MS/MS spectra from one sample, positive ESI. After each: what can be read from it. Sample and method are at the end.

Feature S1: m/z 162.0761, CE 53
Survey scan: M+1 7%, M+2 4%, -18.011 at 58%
56.050;25%[C3H6N+] 58.065;31%[C3H8N+] 60.081;60%[C3H10N+] 70.099;24% 84.045;56%[C4H6NO+ loss of C2H6O3] 85.028;31%[C4H5O2+ loss of C2H7NO2] 92.004;50% 97.029;50%[C5H5O2+ loss of CH7NO2] 103.039;33%[C4H7O3+ loss of C2H5NO] 116.071;62%[C5H10NO2+ loss of CH2O2] 144.066;73%[C6H10NO3+ loss of H2O] 162.076;100%[C6H12NO4+ (precursor)]
Annotation: Composition C6H12NO4+; not identified further. Estimated probability 0.98. tR 18.2 min.
Ranked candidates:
- 6-oxa-8-azabicyclo[3.2.1]octane-2,3,4-triol, OC1C2COC(N2)C(O)C1O as [M+H]+, p=0.26
- 8-oxa-6-azabicyclo[3.2.1]octane-2,3,4-triol, OC1C2CNC(O2)C(O)C1O as [M+H]+, p=0.06
- Glucosamine, NC1C(O)OC(CO)C(O)C1O as [M+H-H2O]+, p=0.05
- 4-amino-6,8-dioxabicyclo[3.2.1]octane-2,3-diol, NC1C2OCC(O2)C(O)C1O as [M+H]+, p=0.04
- methyl glutamate, COC(=O)C(N)CCC(=O)O as [M+H]+, p=0.03
- not listed, p=0.56

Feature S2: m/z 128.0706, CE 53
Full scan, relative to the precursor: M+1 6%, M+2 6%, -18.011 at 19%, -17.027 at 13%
51.009;4% 54.034;7%[C3H4N+ loss of C3H6O2] 55.055;31%[C4H7+ loss of C2H3NO2] 68.911;5% 82.065;100%[C5H8N+ loss of CH2O2] 86.060;5%[C4H8NO+ loss of C2H2O] 87.044;6%[C4H7O2+ loss of C2H3N] 110.060;5%[C6H8NO+ loss of H2O] 113.031;5% 117.151;5% 128.071;65%[C6H10NO2+ (precursor)]
Annotation: Composition C6H10NO2+; not identified further. Estimated probability 1.00. tR 18.3 min.

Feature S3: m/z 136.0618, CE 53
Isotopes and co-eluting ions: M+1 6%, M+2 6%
57.087;4% 67.029;4%[C3H3N2+ loss of C2H3N3] 70.899;4% 82.874;5% 91.054;6% 92.004;8% 92.025;9%[C4H2N3+ loss of CH4N2] 94.040;6%[C4H4N3+ loss of CH2N2] 96.103;5% 119.035;36%[C5H3N4+ loss of NH3] 136.062;100%[C5H6N5+ (precursor)]
Annotation: Composition C5H6N5+; not identified further. Likely class: Imidazopyrimidines. Estimated probability 1.00. tR 18.3 min.

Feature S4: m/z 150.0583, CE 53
56.050;99%[C3H6N+ loss of C2H6O2S] 61.011;100%[C2H5S+ loss of C3H7NO2] 74.024;7%[C2H4NO2+ loss of C3H8S] 74.060;10%[C3H8NO+ loss of C2H4OS] 87.027;12%[C4H7S+ loss of CH5NO2] 92.001;10% 93.057;6% 102.055;20%[C4H8NO2+ loss of CH4S] 104.053;59%[C4H10NS+ loss of CH2O2] 122.966;6% 133.032;41%[C5H9O2S+ loss of NH3] 150.058;7%[C5H12NO2S+ (precursor)]
Annotation: Neutral formula C5H11NO2S ([M+H]+); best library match Methionine, SMILES CSCCC(N)C(=O)O. Class: Carboxylic acids and derivatives. tR 18.4 min.

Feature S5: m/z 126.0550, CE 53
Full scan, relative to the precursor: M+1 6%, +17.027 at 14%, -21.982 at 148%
53.039;9%[C4H5+ loss of C2H3NO2] 70.065;5%[C4H8N+ loss of C2O2] 80.049;23%[C5H6N+ loss of CH2O2] 81.034;10%[C5H5O+ loss of CH3NO] 108.045;35%[C6H6NO+ loss of H2O] 126.055;100%[C6H8NO2+ (precursor)]
Annotation: C6H8NO2+; most likely C6H7NO2 as [M+H]+. No structure assigned. Estimated probability 0.98. tR 18.4 min.
Ranked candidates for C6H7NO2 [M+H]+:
- 4-Aminocatechol, Nc1ccc(O)c(O)c1, p=0.06
- 3-aminobenzene-1,2-diol, Nc1cccc(O)c1O, p=0.04
- not listed, p=0.90

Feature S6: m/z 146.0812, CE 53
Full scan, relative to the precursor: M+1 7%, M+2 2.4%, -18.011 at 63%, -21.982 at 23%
55.055;35%[C4H7+ loss of C2H5NO3] 56.050;39%[C3H6N+ loss of C3H6O3] 62.929;46% 64.016;40% 72.081;98%[C4H10N+ loss of C2H2O3] 80.050;40%[C5H6N+ loss of CH6O3] 81.034;85%[C5H5O+ loss of CH7NO2] 82.065;67%[C5H8N+ loss of CH2O2 + H2O] 83.049;61%[C5H7O+ loss of CH5NO2] 100.076;57%[C5H10NO+ loss of CH2O2] 105.070;47% 110.060;49%[C6H8NO+ loss of 2 H2O] 128.071;46%[C6H10NO2+ loss of H2O] 146.081;100%[C6H12NO3+ (precursor)]
Annotation: Composition C6H12NO3+; not identified further. Estimated probability 0.99. tR 18.4 min.

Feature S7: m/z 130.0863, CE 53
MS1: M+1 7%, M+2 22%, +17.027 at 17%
56.050;12%[C3H6N+ loss of C3H6O2] 57.070;14%[C4H9+ loss of C2H3NO2] 67.055;4%[C5H7+ loss of CH5NO2] 70.065;29%[C4H8N+ loss of C2H4O2] 71.013;40%[C3H3O2+ loss of C3H9N] 74.096;11%[C4H12N+ loss of C2O2] 82.065;3% 84.081;100%[C5H10N+ loss of CH2O2] 85.040;4% 88.039;57%[C3H6NO2+ loss of C3H6] 89.079;5% 112.076;5%[C6H10NO+ loss of H2O] 112.087;4% 130.087;29%[C6H12NO2+ (precursor)]
Annotation: Composition C6H12NO2+; not identified further. Likely class: Carboxylic acids and derivatives. Estimated probability 1.00. tR 18.4 min.

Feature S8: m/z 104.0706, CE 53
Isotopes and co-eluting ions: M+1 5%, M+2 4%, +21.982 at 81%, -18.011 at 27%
58.065;100%[C3H8N+ loss of CH2O2] 60.081;34%[C3H10N+ loss of CO2] 61.011;3% 69.034;13%[C4H5O+ loss of H2O + NH3] 83.025;3% 86.060;13%[C4H8NO+ loss of H2O] 86.096;7% 87.044;40%[C4H7O2+ loss of NH3] 104.071;19%[C4H10NO2+ (precursor)]
Annotation: C4H10NO2+; most likely C4H9NO2 as [M+H]+. No structure assigned. Estimated probability 0.87. tR 18.4 min.

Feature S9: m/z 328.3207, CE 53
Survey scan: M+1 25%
56.987;7% 57.070;14%[C4H9+] 63.037;6% 63.918;6% 70.065;10%[C4H8N+] 71.085;9%[C5H11+] 72.081;100%[C4H10N+] 90.091;21%[C4H12NO+] 92.000;9% 92.005;17% 266.044;10% 283.263;24%[C18H35O2+ loss of C2H7N] 297.239;8% 328.321;98%[C20H42NO2+ (precursor)]
Annotation: C20H42NO2+; most likely C20H41NO2 as [M+H]+. No structure assigned. Likely class: Fatty Acyls. Estimated probability 0.95. tR 18.5 min.
Ranked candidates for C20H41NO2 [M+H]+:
- 2-(dimethylamino)ethyl hexadecanoate, CCCCCCCCCCCCCCCC(=O)OCCN(C)C, p=0.16
- 1-(dimethylamino)ethyl hexadecanoate, CCCCCCCCCCCCCCCC(=O)OC(C)N(C)C, p=0.09
- not listed, p=0.75

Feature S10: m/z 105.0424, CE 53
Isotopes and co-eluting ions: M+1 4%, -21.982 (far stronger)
59.069;18% 64.016;100%[C2H3NNa+ loss of C2H3N] 74.984;9%
Annotation: Composition C4H6N2Na+; not identified further. Another ion of the same compound would help confirm this. Estimated probability 0.97. tR 18.5 min.

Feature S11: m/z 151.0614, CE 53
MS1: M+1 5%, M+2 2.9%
55.029;7%[C2H3N2+ loss of C4H4N2O] 69.045;3%[C3H5N2+ loss of C3H2N2O] 79.029;2%[C4H3N2+ loss of C2H4N2O] 81.045;4%[C4H5N2+ loss of C2H2N2O] 82.040;4%[C3H4N3+ loss of C3H3NO] 94.040;7%[C4H4N3+ loss of C2H3NO] 96.055;2%[C4H6N3+ loss of C2HNO] 106.040;3%[C5H4N3+ loss of CH3NO] 110.035;16%[C4H4N3O+ loss of C2H3N] 112.050;2%[C4H6N3O+ loss of C2HN] 124.051;5%[C5H6N3O+ loss of HCN] 128.046;2% 133.051;8%[C6H5N4+ loss of H2O] 151.062;100%[C6H7N4O+ (precursor)]
Annotation: Composition C6H7N4O+; not identified further. Likely class: Imidazopyrimidines. Estimated probability 1.00. tR 18.5 min.

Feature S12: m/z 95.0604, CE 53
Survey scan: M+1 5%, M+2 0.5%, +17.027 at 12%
53.998;2% 54.034;100%[C3H4N+ loss of C2H3N] 55.042;2% 95.060;4%[C5H7N2+ (precursor)]
Annotation: Composition C5H7N2+; not identified further. Estimated probability 1.00. tR 18.5 min.

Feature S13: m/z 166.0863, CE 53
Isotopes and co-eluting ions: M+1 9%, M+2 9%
53.039;2%[C4H5+] 79.054;5%[C6H7+ (*c1ccccc1)] 91.054;7%[C7H7+ benzyl/tropylium] 93.070;4%[C7H9+ (*Cc1ccccc1)] 95.049;11%[C6H7O+ loss of C3H5NO] 103.054;44%[C8H7+ loss of CH5NO2] 105.045;4% 120.081;100%[C8H10N+ phenylalanine immonium] 166.085;3%[C9H12NO2+ (precursor)]
Annotation: Level 2: Phenylalanine | C9H11NO2 | [M+H]+ | NC(Cc1ccccc1)C(=O)O. Compound class: Carboxylic acids and derivatives. tR 18.6 min.

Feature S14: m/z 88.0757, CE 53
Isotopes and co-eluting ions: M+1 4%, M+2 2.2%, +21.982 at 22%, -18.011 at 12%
70.065;31%[C4H8N+ loss of H2O] 71.013;14% 88.076;100%[C4H10NO+ (precursor)]
Annotation: C4H10NO+; most likely C4H9NO as [M+H]+. No structure assigned. Estimated probability 0.93. tR 18.6 min.
Ranked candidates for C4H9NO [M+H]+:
- 2-(1-Aziridinyl)ethanol, OCCN1CC1, p=0.15
- pyrrolidin-3-ol, OC1CCNC1, p=0.06
- Morpholine, C1COCCN1, p=0.06
- 3-aminobutan-2-one, CC(=O)C(C)N, p=0.04
- not listed, p=0.69

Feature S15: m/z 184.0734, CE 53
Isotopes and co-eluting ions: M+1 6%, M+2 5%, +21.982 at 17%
56.050;9%[C3H6N+] 60.081;19%[C3H10N+] 71.073;37% 86.096;77%[C5H12N+ loss of H3PO4] 92.003;9% 98.984;66%[H4O4P+ loss of C5H11N] 125.000;66%[C2H6O4P+ loss of C3H9N] 138.103;9% 184.074;100%[C5H15NO4P+ (precursor)]
Annotation: Composition C5H15NO4P+; not identified further. Estimated probability 1.00. tR 18.6 min.

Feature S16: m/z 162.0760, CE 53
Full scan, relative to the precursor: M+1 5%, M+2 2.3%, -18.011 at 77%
56.050;48%[C3H6N+] 60.045;46%[C2H6NO+] 80.050;35%[C5H6N+ loss of CH6O4] 84.045;43%[C4H6NO+ loss of C2H6O3] 84.081;43%[C5H10N+ loss of CH2O4] 84.902;36% 85.029;52%[C4H5O2+ loss of C2H7NO2] 85.084;43% 98.060;47%[C5H8NO+ loss of CH2O2 + H2O] 113.104;42% 116.070;79%[C5H10NO2+ loss of CH2O2] 144.065;68%[C6H10NO3+ loss of H2O] 162.076;100%[C6H12NO4+ (precursor)]
Annotation: Composition C6H12NO4+; not identified further. Estimated probability 1.00. tR 18.6 min.
Ranked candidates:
- Nojirimycin, OCC1NC(O)C(O)C(O)C1O as [M+H-H2O]+, p=0.19
- Glucosamine, NC1C(O)OC(CO)C(O)C1O as [M+H-H2O]+, p=0.04
- 2-(3,4-dihydroxypyrrolidin-2-yl)acetic acid, O=C(O)CC1NCC(O)C1O as [M+H]+, p=0.03
- not listed, p=0.74

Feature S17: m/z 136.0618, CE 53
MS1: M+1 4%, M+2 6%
87.870;4% 91.055;9% 92.025;6%[C4H2N3+ loss of CH4N2] 119.036;19%[C5H3N4+ loss of NH3] 136.062;100%[C5H6N5+ (precursor)]
Annotation: Composition C5H6N5+; not identified further. Likely class: Imidazopyrimidines. Estimated probability 1.00. tR 18.7 min.

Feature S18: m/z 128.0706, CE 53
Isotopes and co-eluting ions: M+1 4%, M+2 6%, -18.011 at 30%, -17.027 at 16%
55.055;34%[C4H7+ loss of C2H3NO2] 67.042;7% 70.065;11%[C4H8N+ loss of C2H2O2] 82.065;100%[C5H8N+ loss of CH2O2] 86.060;10%[C4H8NO+ loss of C2H2O] 87.044;8%[C4H7O2+ loss of C2H3N] 110.060;8%[C6H8NO+ loss of H2O] 128.071;72%[C6H10NO2+ (precursor)]
Annotation: Composition C6H10NO2+; not identified further. Estimated probability 1.00. tR 18.7 min.

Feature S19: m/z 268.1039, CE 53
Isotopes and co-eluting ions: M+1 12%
57.034;3%[C3H5O+] 92.024;2%[C4H2N3+] 94.040;3%[C4H4N3+] 119.035;13%[C5H3N4+] 132.948;2% 136.062;100%[C5H6N5+ protonated adenine] 137.046;8%[C5H5N4O+] 268.105;14%[C10H14N5O4+ (precursor)]
Annotation: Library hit: Adenosine; C10H13N5O4; [M+H]+; Nc1ncnc2c1ncn2C1OC(CO)C(O)C1O. Isomers are not excluded. Compound class: Nucleosides, nucleotides, and analogues > Purine nucleosides. tR 18.7 min.

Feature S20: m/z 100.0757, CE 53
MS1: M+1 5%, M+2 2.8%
56.050;6%[C3H6N+ loss of C2H4O] 57.045;3% 58.066;11%[C3H8N+ loss of C2H2O] 60.045;4%[C2H6NO+ loss of C3H4] 61.029;27% 61.040;87% 70.065;5%[C4H8N+ loss of CH2O] 72.044;33%[C3H6NO+ loss of C2H4] 86.060;4%[C4H8NO+ loss of CH2] 87.068;100%
Annotation: Composition C5H10NO+; not identified further. Estimated probability 0.90. tR 18.7 min.

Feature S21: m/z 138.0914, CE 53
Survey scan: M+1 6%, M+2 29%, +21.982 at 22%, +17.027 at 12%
91.054;20%[C7H7+ loss of CH5NO] 95.049;19%[C6H7O+ loss of C2H5N] 103.054;16%[C8H7+ loss of H2O + NH3] 121.065;100%[C8H9O+ loss of NH3] 138.092;29%[C8H12NO+ (precursor)]
Annotation: Composition C8H12NO+; not identified further. Likely class: Benzene and substituted derivatives. Estimated probability 1.00. tR 18.7 min.

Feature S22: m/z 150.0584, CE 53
56.050;91%[C3H6N+ loss of C2H6O2S] 61.011;100%[C2H5S+ loss of C3H7NO2] 74.060;8% 87.027;10%[C4H7S+ loss of CH5NO2] 90.992;5% 102.055;19%[C4H8NO2+ loss of CH4S] 104.053;50%[C4H10NS+ loss of CH2O2] 120.141;5% 133.032;45%[C5H9O2S+ loss of NH3] 150.058;7%[C5H12NO2S+ (precursor)]
Annotation: [M+H]+ of Methionine (C5H11NO2S); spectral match. CSCCC(N)C(=O)O No standard was run, so an isomer is possible. Class: Carboxylic acids and derivatives. tR 18.8 min.

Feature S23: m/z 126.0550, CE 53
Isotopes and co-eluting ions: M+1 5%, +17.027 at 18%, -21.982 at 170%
53.039;12%[C4H5+ loss of C2H3NO2] 68.049;6%[C4H6N+ loss of C2H2O2] 80.050;18%[C5H6N+ loss of CH2O2] 81.034;11%[C5H5O+ loss of CH3NO] 83.061;7% 84.044;6%[C4H6NO+ loss of C2H2O] 84.912;7% 106.998;5% 108.045;40%[C6H6NO+ loss of H2O] 126.055;100%[C6H8NO2+ (precursor)]
Annotation: C6H8NO2+; most likely C6H7NO2 as [M+H]+. No structure assigned. Estimated probability 0.95. tR 18.8 min.
Ranked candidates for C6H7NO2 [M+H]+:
- 4-Aminocatechol, Nc1ccc(O)c(O)c1, p=0.06
- 3-aminobenzene-1,2-diol, Nc1cccc(O)c1O, p=0.04
- not listed, p=0.90

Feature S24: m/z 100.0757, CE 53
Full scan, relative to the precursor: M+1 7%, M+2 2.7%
56.050;8%[C3H6N+ loss of C2H4O] 58.065;13%[C3H8N+ loss of C2H2O] 60.045;4%[C2H6NO+ loss of C3H4] 61.029;38% 61.040;84% 70.065;10%[C4H8N+ loss of CH2O] 72.045;37%[C3H6NO+ loss of C2H4] 87.068;100% 94.931;4%
Annotation: Composition C5H10NO+; not identified further. Estimated probability 0.90. tR 18.8 min.

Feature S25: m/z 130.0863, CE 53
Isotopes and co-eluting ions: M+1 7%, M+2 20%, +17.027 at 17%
56.050;8%[C3H6N+ loss of C3H6O2] 57.070;16%[C4H9+ loss of C2H3NO2] 60.056;4% 70.065;30%[C4H8N+ loss of C2H4O2] 71.013;66%[C3H3O2+ loss of C3H9N] 74.097;20%[C4H12N+ loss of C2O2] 84.081;100%[C5H10N+ loss of CH2O2] 85.040;9% 88.039;78%[C3H6NO2+ loss of C3H6] 89.079;8% 102.944;4% 130.086;32%[C6H12NO2+ (precursor)]
Annotation: Composition C6H12NO2+; not identified further. Likely class: Carboxylic acids and derivatives. Estimated probability 1.00. tR 18.8 min.

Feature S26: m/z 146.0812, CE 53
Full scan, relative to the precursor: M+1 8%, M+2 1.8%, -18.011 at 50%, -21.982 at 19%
56.050;29%[C3H6N+ loss of C3H6O3] 62.929;52% 64.016;42% 72.081;100%[C4H10N+ loss of C2H2O3] 80.050;37%[C5H6N+ loss of CH6O3] 81.034;71%[C5H5O+ loss of CH7NO2] 82.065;60%[C5H8N+ loss of CH2O2 + H2O] 83.049;42%[C5H7O+ loss of CH5NO2] 100.076;75%[C5H10NO+ loss of CH2O2] 110.060;36%[C6H8NO+ loss of 2 H2O] 111.045;36%[C6H7O2+ loss of H2O + NH3] 121.967;28% 128.071;62%[C6H10NO2+ loss of H2O] 146.082;86%[C6H12NO3+ (precursor)]
Annotation: Composition C6H12NO3+; not identified further. Estimated probability 0.99. tR 18.8 min.

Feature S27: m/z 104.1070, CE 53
56.050;3% 58.066;100%[C3H8N+ dimethyliminium] 60.081;29%[C3H10N+ protonated trimethylamine] 61.011;3% 69.034;12% 86.060;11% 87.044;35% 92.005;5% 97.965;3% 104.107;80%[C5H14NO+ (precursor)]
Annotation: C5H14NO, seen as [M]+; assigned to Choline, C[N+](C)(C)CCO. Likely class: Organonitrogen compounds. Estimated probability 0.94. tR 18.8 min.
Ranked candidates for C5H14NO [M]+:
- Choline, C[N+](C)(C)CCO, p=0.94
- not listed, p=0.06

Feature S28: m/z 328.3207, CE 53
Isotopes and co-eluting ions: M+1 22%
53.015;5% 57.070;8%[C4H9+] 70.065;17%[C4H8N+] 71.086;8%[C5H11+] 72.081;99%[C4H10N+] 90.092;20%[C4H12NO+] 92.002;22% 92.010;6% 283.266;19% 286.766;8% 328.321;100%[C20H42NO2+ (precursor)]
Annotation: C20H42NO2+; most likely C20H41NO2 as [M+H]+. No structure assigned. Likely class: Fatty Acyls. Estimated probability 0.97. tR 18.8 min.
Ranked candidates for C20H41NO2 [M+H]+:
- 2-(dimethylamino)ethyl hexadecanoate, CCCCCCCCCCCCCCCC(=O)OCCN(C)C, p=0.16
- 1-(dimethylamino)ethyl hexadecanoate, CCCCCCCCCCCCCCCC(=O)OC(C)N(C)C, p=0.09
- not listed, p=0.75

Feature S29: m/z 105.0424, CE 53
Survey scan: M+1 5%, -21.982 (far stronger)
59.069;13% 64.016;100%[C2H3NNa+ loss of C2H3N] 92.004;17%
Annotation: Composition C4H6N2Na+; not identified further. Another ion of the same compound would help confirm this. Estimated probability 0.94. tR 18.9 min.

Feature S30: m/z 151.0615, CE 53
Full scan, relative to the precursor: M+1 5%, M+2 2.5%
55.029;9%[C2H3N2+ loss of C4H4N2O] 67.029;2%[C3H3N2+ loss of C3H4N2O] 69.045;2%[C3H5N2+ loss of C3H2N2O] 79.029;2%[C4H3N2+ loss of C2H4N2O] 81.045;3%[C4H5N2+ loss of C2H2N2O] 82.040;5%[C3H4N3+ loss of C3H3NO] 94.040;7%[C4H4N3+ loss of C2H3NO] 96.056;2%[C4H6N3+ loss of C2HNO] 106.040;4%[C5H4N3+ loss of CH3NO] 108.055;2%[C5H6N3+ loss of HNCO] 110.035;16%[C4H4N3O+ loss of C2H3N] 124.050;5%[C5H6N3O+ loss of HCN] 133.051;9%[C6H5N4+ loss of H2O] 151.062;100%[C6H7N4O+ (precursor)]
Annotation: Level 3: related to the [M+H]+ ion of Hypoxanthine, O=c1[nH]cnc2[nH]cnc12, with +CH2 (+14.0157 Da). That gives C6H6N4O ([M+H]+). Probably one more CH2 (methylated form or homolog); the site is not known. The scaffold is a hypothesis. tR 18.9 min.

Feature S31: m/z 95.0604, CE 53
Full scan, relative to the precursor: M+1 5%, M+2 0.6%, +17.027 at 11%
53.998;2% 54.034;100%[C3H4N+ loss of C2H3N] 55.042;3% 95.060;4%[C5H7N2+ (precursor)]
Annotation: Composition C5H7N2+; not identified further. Estimated probability 1.00. tR 18.9 min.

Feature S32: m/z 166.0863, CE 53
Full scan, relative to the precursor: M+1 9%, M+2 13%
53.039;2%[C4H5+] 79.054;4%[C6H7+ (*c1ccccc1)] 91.054;5%[C7H7+ benzyl/tropylium] 93.070;5%[C7H9+ (*Cc1ccccc1)] 95.049;10%[C6H7O+ loss of C3H5NO] 103.054;37%[C8H7+ loss of CH5NO2] 105.045;3% 107.049;2%[C7H7O+ loss of C2H5NO] 118.066;2%[C8H8N+ loss of CH4O2] 120.081;100%[C8H10N+ phenylalanine immonium] 166.086;5%[C9H12NO2+ (precursor)]
Annotation: Level 2: Phenylalanine | C9H11NO2 | [M+H]+ | c1(CC(N)C(=O)O)ccccc1 No standard was run, so an isomer is possible. Class: Organic acids and derivatives / Carboxylic acids and derivatives. tR 19.0 min.

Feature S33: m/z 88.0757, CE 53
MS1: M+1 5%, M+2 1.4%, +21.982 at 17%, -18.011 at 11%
70.065;33%[C4H8N+ loss of H2O] 71.013;17% 88.076;100%[C4H10NO+ (precursor)]
Annotation: C4H10NO+; most likely C4H9NO as [M+H]+. No structure assigned. Estimated probability 0.93. tR 19.0 min.
Ranked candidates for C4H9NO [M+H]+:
- 2-(1-Aziridinyl)ethanol, OCCN1CC1, p=0.15
- pyrrolidin-3-ol, OC1CCNC1, p=0.06
- Morpholine, C1COCCN1, p=0.06
- 3-aminobutan-2-one, CC(=O)C(C)N, p=0.04
- not listed, p=0.69

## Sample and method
Species: Mus musculus
MS platform: Thermo Q Exactive Orbitrap
Treatment: vehicle (saline)
Material: duodenum intestinal content
Time: 4 h after injection
Run details: treatment group: Vehicle; sample source: Intestinal content
Project: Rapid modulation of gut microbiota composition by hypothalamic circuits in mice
